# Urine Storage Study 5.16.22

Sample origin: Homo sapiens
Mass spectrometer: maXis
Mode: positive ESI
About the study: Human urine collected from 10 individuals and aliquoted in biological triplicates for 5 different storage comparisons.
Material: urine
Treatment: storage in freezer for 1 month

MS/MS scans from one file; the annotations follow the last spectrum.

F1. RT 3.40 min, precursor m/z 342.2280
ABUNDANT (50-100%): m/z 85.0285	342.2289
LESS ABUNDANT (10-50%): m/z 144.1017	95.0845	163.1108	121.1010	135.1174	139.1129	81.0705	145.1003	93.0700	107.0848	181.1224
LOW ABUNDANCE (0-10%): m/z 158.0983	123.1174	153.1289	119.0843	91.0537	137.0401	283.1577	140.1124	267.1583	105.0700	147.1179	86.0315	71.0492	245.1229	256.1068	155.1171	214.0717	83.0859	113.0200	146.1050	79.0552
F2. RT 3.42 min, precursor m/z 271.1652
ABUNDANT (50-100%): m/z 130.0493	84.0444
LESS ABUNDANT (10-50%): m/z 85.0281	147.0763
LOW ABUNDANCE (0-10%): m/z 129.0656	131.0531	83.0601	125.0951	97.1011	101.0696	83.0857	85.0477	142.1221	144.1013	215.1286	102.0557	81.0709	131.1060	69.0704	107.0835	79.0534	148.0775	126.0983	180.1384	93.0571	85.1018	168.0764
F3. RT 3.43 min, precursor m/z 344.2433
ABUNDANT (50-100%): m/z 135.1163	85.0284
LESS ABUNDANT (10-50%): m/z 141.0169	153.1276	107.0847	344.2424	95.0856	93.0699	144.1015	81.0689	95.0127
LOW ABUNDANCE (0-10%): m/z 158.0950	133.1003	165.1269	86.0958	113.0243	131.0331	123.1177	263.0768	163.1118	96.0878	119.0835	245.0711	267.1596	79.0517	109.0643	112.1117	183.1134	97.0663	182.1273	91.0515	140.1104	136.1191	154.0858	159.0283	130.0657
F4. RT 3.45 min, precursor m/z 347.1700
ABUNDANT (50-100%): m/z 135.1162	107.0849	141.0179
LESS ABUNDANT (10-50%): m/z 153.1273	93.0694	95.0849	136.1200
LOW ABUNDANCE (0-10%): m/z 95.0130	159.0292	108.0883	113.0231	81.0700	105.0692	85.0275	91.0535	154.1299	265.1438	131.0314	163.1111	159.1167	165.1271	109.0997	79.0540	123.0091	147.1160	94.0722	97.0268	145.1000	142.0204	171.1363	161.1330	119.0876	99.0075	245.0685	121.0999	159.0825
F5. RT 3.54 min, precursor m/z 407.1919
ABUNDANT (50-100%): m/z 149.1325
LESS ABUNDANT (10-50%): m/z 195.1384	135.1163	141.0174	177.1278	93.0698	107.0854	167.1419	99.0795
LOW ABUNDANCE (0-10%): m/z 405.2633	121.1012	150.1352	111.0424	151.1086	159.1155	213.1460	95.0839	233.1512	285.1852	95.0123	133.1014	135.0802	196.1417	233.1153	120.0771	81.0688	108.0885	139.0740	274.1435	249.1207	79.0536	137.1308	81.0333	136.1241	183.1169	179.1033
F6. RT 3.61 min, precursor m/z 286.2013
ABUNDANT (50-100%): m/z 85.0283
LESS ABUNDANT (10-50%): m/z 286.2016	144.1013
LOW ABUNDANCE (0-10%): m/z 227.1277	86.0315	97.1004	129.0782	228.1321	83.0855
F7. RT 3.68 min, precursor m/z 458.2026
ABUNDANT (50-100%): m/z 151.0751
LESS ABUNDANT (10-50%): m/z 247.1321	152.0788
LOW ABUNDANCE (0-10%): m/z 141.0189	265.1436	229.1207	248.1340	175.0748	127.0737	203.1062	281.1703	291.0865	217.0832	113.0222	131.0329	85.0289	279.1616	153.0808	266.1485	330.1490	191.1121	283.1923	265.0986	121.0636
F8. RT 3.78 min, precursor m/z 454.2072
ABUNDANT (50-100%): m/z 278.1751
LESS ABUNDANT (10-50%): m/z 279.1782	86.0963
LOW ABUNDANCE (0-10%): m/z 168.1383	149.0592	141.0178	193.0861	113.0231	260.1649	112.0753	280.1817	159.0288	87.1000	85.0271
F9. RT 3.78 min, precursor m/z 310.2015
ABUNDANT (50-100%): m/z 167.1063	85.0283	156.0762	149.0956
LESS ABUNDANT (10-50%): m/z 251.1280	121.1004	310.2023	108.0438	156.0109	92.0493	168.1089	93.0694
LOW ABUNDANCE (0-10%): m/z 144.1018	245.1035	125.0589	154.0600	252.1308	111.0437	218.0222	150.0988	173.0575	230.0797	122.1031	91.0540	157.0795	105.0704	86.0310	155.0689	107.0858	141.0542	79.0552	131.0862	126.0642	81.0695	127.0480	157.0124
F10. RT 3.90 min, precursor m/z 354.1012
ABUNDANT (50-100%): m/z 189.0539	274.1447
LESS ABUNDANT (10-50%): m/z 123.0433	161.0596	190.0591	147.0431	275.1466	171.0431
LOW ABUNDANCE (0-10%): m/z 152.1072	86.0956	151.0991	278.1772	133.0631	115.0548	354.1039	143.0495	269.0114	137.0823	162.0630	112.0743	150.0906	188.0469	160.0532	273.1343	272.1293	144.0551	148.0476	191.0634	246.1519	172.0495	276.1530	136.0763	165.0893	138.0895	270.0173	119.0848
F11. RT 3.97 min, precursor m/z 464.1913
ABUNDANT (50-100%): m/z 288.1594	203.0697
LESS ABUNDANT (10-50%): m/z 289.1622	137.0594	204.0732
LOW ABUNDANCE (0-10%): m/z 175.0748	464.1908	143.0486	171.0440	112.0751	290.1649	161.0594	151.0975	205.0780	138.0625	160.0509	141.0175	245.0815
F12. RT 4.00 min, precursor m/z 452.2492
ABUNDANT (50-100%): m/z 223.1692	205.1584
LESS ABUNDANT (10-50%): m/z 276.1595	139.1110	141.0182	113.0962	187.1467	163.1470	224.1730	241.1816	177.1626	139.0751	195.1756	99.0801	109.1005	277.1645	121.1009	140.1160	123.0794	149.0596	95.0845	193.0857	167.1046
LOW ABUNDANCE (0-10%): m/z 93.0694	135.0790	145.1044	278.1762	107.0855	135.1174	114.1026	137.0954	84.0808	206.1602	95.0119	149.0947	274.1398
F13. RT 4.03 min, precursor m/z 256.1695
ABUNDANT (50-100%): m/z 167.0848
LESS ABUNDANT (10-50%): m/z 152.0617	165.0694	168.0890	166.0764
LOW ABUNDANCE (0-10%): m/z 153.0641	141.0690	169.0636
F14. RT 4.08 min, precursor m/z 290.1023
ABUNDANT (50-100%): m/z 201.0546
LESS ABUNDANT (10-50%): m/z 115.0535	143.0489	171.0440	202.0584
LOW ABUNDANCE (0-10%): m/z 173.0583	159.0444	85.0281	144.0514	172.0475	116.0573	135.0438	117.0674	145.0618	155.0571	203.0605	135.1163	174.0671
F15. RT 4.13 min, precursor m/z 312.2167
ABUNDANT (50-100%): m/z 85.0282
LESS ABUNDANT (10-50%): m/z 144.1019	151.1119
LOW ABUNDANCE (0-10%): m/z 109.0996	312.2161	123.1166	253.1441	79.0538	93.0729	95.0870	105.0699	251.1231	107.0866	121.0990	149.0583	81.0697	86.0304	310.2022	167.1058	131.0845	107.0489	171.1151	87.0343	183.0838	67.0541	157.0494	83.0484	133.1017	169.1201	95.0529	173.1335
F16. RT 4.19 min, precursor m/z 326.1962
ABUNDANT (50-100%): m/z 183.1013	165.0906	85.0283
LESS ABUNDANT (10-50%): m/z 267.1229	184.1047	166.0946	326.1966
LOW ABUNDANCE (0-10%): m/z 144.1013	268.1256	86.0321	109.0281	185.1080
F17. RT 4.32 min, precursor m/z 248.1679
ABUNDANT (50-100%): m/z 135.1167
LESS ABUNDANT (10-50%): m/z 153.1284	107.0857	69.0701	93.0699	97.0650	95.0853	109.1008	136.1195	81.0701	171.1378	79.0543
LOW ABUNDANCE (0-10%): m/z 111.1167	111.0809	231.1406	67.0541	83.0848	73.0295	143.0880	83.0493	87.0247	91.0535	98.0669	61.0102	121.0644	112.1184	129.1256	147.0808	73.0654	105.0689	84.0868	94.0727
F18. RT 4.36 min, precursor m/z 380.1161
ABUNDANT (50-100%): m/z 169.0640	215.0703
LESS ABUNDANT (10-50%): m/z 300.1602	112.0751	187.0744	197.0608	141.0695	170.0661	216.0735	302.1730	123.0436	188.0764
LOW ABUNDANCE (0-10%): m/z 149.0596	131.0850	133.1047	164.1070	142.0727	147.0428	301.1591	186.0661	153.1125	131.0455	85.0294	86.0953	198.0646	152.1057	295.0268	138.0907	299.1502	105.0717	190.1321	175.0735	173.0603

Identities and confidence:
F1 (342.2280): acylcarnitine; CAR 11:2;O; C18H31NO5; [M+H]+.
Peak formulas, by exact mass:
- 71.0492 C4H7O+
- 81.0705 C6H9+
- 85.0285 C4H5O2+
- 91.0537 C7H7+
- 93.0700 C7H9+
- 95.0845 C7H11+
- 105.0700 C8H9+
- 107.0848 C8H11+
- 119.0843 C9H11+
- 121.1010 C9H13+
- 123.1174 C9H15+
- 135.1174 C10H15+
- 144.1017 C7H14NO2+
- 145.1003 C11H13+
- 163.1108 C11H15O+
- 181.1224 C11H17O2+
- 267.1583 C15H23O4+
- 342.2289 C18H32NO5+ precursor
F2 (271.1652): Likely formula C13H22N2O4 ([M+H]+, ion C13H23N2O4+). Class: Carboxylic acids and derivatives.
Peak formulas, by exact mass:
- 83.0601 C4H7N2+
- 83.0857 C6H11+
- 84.0444 C4H6NO+
- 85.0281 C4H5O2+
- 97.1011 C7H13+
- 101.0696 C4H9N2O+
- 125.0951 C8H13O+
- 129.0656 C5H9N2O2+
- 130.0493 C5H8NO3+
- 147.0763 C5H11N2O3+
F3 (344.2433): Level 3: CAR 11:1;O | C18H33NO5 | [M+H]+.
Peak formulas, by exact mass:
- 81.0689 C6H9+
- 85.0284 C4H5O2+
- 86.0958 C5H12N+
- 93.0699 C7H9+
- 95.0127 C5H3O2+
- 95.0856 C7H11+
- 107.0847 C8H11+
- 109.0643 C7H9O+
- 112.1117 C7H14N+
- 130.0657 C9H8N+
- 131.0331 C5H7O4+
- 133.1003 C10H13+
- 135.1163 C10H15+
- 141.0169 C6H5O4+
- 144.1015 C7H14NO2+
- 153.1276 C10H17O+
- 154.0858 C8H12NO2+
- 158.0950 C11H12N+
- 159.0283 C6H7O5+
- 163.1118 C11H15O+
- 165.1269 C11H17O+
- 267.1596 C15H23O4+
- 344.2424 C18H34NO5+ precursor
F4 (347.1700): Likely formula C16H26O8 ([M+H]+, ion C16H27O8+).
Peak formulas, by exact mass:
- 93.0694 C7H9+
- 95.0130 C5H3O2+
- 95.0849 C7H11+
- 107.0849 C8H11+
- 113.0231 C5H5O3+
- 135.1162 C10H15+
- 141.0179 C6H5O4+
- 153.1273 C10H17O+
- 159.0292 C6H7O5+
F5 (407.1919): Likely formula C18H30O10 ([M+H]+, ion C18H31O10+).
Peak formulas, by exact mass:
- 93.0698 C7H9+
- 95.0123 C5H3O2+
- 99.0795 C6H11O+
- 107.0854 C8H11+
- 121.1012 C9H13+
- 133.1014 C10H13+
- 135.0802 C9H11O+
- 135.1163 C10H15+
- 141.0174 C6H5O4+
- 149.1325 C11H17+
- 159.1155 C12H15+
- 167.1419 C11H19O+
- 177.1278 C12H17O+
- 195.1384 C12H19O2+
F6 (286.2013): Level 3: CAR 8:1 | C15H27NO4 | [M+H]+.
Peak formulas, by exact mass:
- 85.0283 C4H5O2+
- 144.1013 C7H14NO2+
- 227.1277 C12H19O4+
- 286.2016 C15H28NO4+ precursor
F7 (458.2026): Likely formula C21H28O10 ([M+NH4]+, ion C21H32NO10+). Class: Organooxygen compounds.
Possible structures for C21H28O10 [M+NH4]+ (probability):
- gamma-CEHC glucuronide, Cc1c(OC2OC(C(=O)O)C(O)C(O)C2O)cc2c(c1C)OC(C)(CCC(=O)O)CC2 45%
- other 55%
Peak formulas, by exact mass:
- 151.0751 C9H11O2+
- 247.1321 C15H19O3+
- 265.1436 C15H21O4+
F8 (454.2072): Likely formula C22H31NO9 ([M+H]+, ion C22H32NO9+). Class: Organooxygen compounds.
Possible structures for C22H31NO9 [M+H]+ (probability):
- O=C(O)C1OC(Oc2cc(CCCCC(=O)N3CCCCC3)ccc2O)C(O)C(O)C1O (in silico) 12%
- O=C(O)C1OC(Oc2ccc(CCCCC(=O)N3CCCCC3)cc2O)C(O)C(O)C1O (in silico) 10%
- other 78%
Peak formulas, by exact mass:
- 86.0963 C5H12N+
- 141.0178 C6H5O4+
- 149.0592 C9H9O2+
- 168.1383 C10H18NO+
- 193.0861 C11H13O3+
- 278.1751 C16H24NO3+
F9 (310.2015): [M+H]+ of CAR 10:3, C17H27NO4 (rule-based lipid annotation).
Peak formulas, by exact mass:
- 85.0283 C4H5O2+
- 92.0493 C6H6N+
- 93.0694 C7H9+
- 108.0438 C6H6NO+
- 111.0437 C6H7O2+
- 121.1004 C9H13+
- 125.0589 C7H9O2+
- 144.1018 C7H14NO2+
- 149.0956 C10H13O+
- 167.1063 C10H15O2+
- 251.1280 C14H19O4+
- 310.2023 C17H28NO4+ precursor
F10 (354.1012): Ion formula C16H20NO6S+; adduct and structure open.
Peak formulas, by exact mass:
- 86.0956 C5H12N+
- 115.0548 C9H7+
- 123.0433 C7H7O2+
- 143.0495 C10H7O+
- 147.0431 C9H7O2+
- 152.1072 C9H14NO+
- 161.0596 C10H9O2+
- 171.0431 C11H7O2+
- 189.0539 C11H9O3+
F11 (464.1913): Likely formula C23H29NO9 ([M+H]+, ion C23H30NO9+). Class: Organooxygen compounds.
Possible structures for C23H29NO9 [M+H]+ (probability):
- COc1cc(C=CC=CC(=O)N2CCCCC2)ccc1OC1OC(C(=O)O)C(O)C(O)C1O (in silico) 21%
- COc1ccc(C=CC=CC(=O)N2CCCCC2)cc1OC1OC(C(=O)O)C(O)C(O)C1O (in silico) 3%
- other 76%
Peak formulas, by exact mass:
- 137.0594 C8H9O2+
- 203.0697 C12H11O3+
- 288.1594 C17H22NO3+
- 464.1908 C23H30NO9+ precursor
F12 (452.2492): Likely formula C20H34O10 ([M+NH4]+, ion C20H38NO10+).
Peak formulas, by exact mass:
- 93.0694 C7H9+
- 95.0119 C5H3O2+
- 95.0845 C7H11+
- 99.0801 C6H11O+
- 107.0855 C8H11+
- 109.1005 C8H13+
- 113.0962 C7H13O+
- 121.1009 C9H13+
- 123.0794 C8H11O+
- 137.0954 C9H13O+
- 139.0751 C8H11O2+
- 139.1110 C9H15O+
- 141.0182 C6H5O4+
- 149.0596 C9H9O2+
- 149.0947 C10H13O+
- 163.1470 C12H19+
- 177.1626 C13H21+
- 187.1467 C14H19+
- 193.0857 C11H13O3+
- 205.1584 C14H21O+
- 223.1692 C14H23O2+
- 241.1816 C17H23N+•
F13 (256.1695): Ion formula C17H22NO+; adduct and structure open. Class: Benzene and substituted derivatives.
Peak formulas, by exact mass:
- 152.0617 C12H8+•
- 166.0764 C13H10+•
- 167.0848 C13H11+
F14 (290.1023): Ion formula C15H16NO5+; adduct and structure open. Class: Carboxylic acids and derivatives.
Peak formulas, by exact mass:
- 85.0281 C4H5O2+
- 115.0535 C9H7+
- 143.0489 C10H7O+
- 159.0444 C10H7O2+
- 171.0440 C11H7O2+
- 173.0583 C11H9O2+
- 201.0546 C12H9O3+
F15 (312.2167): CAR 10:2, C17H29NO4, [M+H]+; acylcarnitine by its class-specific fragments.
Peak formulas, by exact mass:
- 79.0538 C6H7+
- 85.0282 C4H5O2+
- 105.0699 C8H9+
- 123.1166 C9H15+
- 144.1019 C7H14NO2+
- 151.1119 C10H15O+
- 253.1441 C14H21O4+
- 312.2161 C17H30NO4+ precursor
F16 (326.1962): Fragments are those of a acylcarnitine. Mass fits CAR 10:3;O, C17H27NO5, as [M+H]+.
Peak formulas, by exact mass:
- 85.0283 C4H5O2+
- 144.1013 C7H14NO2+
- 165.0906 C10H13O2+
- 183.1013 C10H15O3+
- 267.1229 C14H19O5+
- 326.1966 C17H28NO5+ precursor
F17 (248.1679): Ion formula C12H26NO2S+; adduct and structure open. This ion alone may not settle the call.
Peak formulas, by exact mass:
- 61.0102 C2H5S+
- 67.0541 C5H7+
- 69.0701 C5H9+
- 79.0543 C6H7+
- 81.0701 C6H9+
- 83.0493 C5H7O+
- 83.0848 C6H11+
- 91.0535 C7H7+
- 93.0699 C7H9+
- 95.0853 C7H11+
- 97.0650 C6H9O+
- 107.0857 C8H11+
- 109.1008 C8H13+
- 111.0809 C7H11O+
- 111.1167 C8H15+
- 135.1167 C10H15+
- 143.0880 C8H15S+
- 171.1378 C10H19O2+
- 231.1406 C12H23O2S+
F18 (380.1161): Likely formula C18H21NO6S ([M+H]+, ion C18H22NO6S+).
Peak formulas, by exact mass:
- 86.0953 C5H12N+
- 112.0751 C6H10NO+
- 123.0436 C7H7O2+
- 131.0850 C10H11+
- 138.0907 C8H12NO+
- 141.0695 C11H9+
- 147.0428 C9H7O2+
- 149.0596 C9H9O2+
- 152.1057 C9H14NO+
- 164.1070 C10H14NO+
- 169.0640 C12H9O+
- 187.0744 C12H11O2+
- 215.0703 C13H11O3+
- 295.0268 C13H11O6S+
- 300.1602 C18H22NO3+
